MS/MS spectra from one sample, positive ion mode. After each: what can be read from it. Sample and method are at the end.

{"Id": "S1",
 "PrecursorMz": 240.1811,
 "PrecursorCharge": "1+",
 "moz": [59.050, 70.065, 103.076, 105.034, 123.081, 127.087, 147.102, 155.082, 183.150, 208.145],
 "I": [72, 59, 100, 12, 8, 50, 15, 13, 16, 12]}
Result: Composition C10H26NO5+; not identified further. Retention 2.4 min.
Peak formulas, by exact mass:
- m/z 59.050 C3H7O+
- m/z 103.076 C5H11O2+
- m/z 147.102 C7H15O3+

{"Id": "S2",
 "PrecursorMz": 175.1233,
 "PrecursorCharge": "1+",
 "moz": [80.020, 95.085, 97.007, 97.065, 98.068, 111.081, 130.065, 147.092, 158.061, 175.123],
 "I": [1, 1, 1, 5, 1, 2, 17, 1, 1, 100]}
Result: Composition C11H15N2+; not identified further. Retention 2.3 min.
Peak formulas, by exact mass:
- m/z 95.085 C7H11+
- m/z 130.065 C9H8N+
- m/z 147.092 C9H11N2+
- m/z 175.123 precursor
Structure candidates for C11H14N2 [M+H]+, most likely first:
- Gramine, CN(C)Cc1c[nH]c2ccccc12 (20%)
- N-(1H-indol-3-ylmethyl)ethanamine, CCNCc1c[nH]c2ccccc12 (7%)
- something else (73%)

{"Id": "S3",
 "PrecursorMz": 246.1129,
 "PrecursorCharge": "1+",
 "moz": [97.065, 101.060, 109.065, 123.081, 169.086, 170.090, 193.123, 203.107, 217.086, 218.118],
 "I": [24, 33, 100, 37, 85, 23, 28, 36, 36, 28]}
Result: Composition C14H16NO3+; not identified further. Retention 3.4 min.
Peak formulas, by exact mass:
- m/z 97.065 C6H9O+
- m/z 101.060 C5H9O2+
- m/z 109.065 C7H9O+
- m/z 169.086 C9H13O3+
- m/z 203.107 C13H15O2+
- m/z 217.086 C13H13O3+
- m/z 218.118 C13H16NO2+

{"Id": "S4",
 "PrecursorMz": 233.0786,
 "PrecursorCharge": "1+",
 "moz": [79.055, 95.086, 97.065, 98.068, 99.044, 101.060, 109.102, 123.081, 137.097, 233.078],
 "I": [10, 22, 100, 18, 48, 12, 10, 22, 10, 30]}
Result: C11H14NaO4+; most likely C11H14O4 as [M+Na]+. No structure assigned. Another ion of the same compound would help confirm this. Retention 3.2 min.
Peak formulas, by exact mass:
- m/z 79.055 C6H7+
- m/z 95.086 C7H11+
- m/z 97.065 C6H9O+
- m/z 99.044 C5H7O2+
- m/z 101.060 C5H9O2+
- m/z 109.102 C8H13+
- m/z 137.097 C9H13O+
- m/z 233.078 precursor

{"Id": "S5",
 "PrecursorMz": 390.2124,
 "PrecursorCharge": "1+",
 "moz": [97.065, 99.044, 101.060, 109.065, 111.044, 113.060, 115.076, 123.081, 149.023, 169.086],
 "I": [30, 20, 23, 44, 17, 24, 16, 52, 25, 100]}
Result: Composition C18H32NO8+; not identified further. Retention 3.2 min.
Peak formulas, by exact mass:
- m/z 97.065 C6H9O+
- m/z 99.044 C5H7O2+
- m/z 101.060 C5H9O2+
- m/z 109.065 C7H9O+
- m/z 111.044 C6H7O2+
- m/z 113.060 C6H9O2+
- m/z 115.076 C6H11O2+
- m/z 149.023 C8H5O3+
- m/z 169.086 C9H13O3+

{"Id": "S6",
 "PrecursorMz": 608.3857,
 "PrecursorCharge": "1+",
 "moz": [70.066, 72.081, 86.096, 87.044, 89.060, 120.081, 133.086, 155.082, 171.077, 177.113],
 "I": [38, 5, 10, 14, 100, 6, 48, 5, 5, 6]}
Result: Composition C26H58NO14+; not identified further. Class: Organooxygen compounds. Retention 2.9 min.
Peak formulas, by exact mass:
- m/z 87.044 C4H7O2+
- m/z 89.060 C4H9O2+
- m/z 133.086 C6H13O3+
- m/z 177.113 C8H17O4+

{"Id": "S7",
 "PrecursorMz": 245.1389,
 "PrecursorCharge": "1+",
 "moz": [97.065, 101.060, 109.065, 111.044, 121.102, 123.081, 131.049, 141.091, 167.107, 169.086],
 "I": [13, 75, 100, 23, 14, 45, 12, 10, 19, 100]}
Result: Composition C12H21O5+; not identified further. Retention 2.4 min.
Peak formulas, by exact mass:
- m/z 97.065 C6H9O+
- m/z 101.060 C5H9O2+
- m/z 109.065 C7H9O+
- m/z 111.044 C6H7O2+
- m/z 121.102 C9H13+
- m/z 131.049 C9H7O+
- m/z 141.091 C8H13O2+
- m/z 167.107 C10H15O2+
- m/z 169.086 C9H13O3+

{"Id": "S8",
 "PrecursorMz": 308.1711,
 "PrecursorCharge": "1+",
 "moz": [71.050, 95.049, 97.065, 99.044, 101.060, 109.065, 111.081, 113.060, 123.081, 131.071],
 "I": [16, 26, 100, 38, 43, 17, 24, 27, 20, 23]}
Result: C13H26NO7+; most likely C13H22O7 as [M+NH4]+. No structure assigned. Retention 3.1 min.
Peak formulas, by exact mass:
- m/z 71.050 C4H7O+
- m/z 95.049 C6H7O+
- m/z 97.065 C6H9O+
- m/z 99.044 C5H7O2+
- m/z 101.060 C5H9O2+
- m/z 109.065 C7H9O+
- m/z 111.081 C7H11O+
- m/z 113.060 C6H9O2+
- m/z 131.071 C6H11O3+

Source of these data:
Sample origin: Homo sapiens
MS platform: Q Exactive
Material: tooth crown (enamel and dentin)
Method: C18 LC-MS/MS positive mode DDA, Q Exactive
Treatment: peroxymonosulfate bleaching
Data set: phase 3 300 human teeth samples
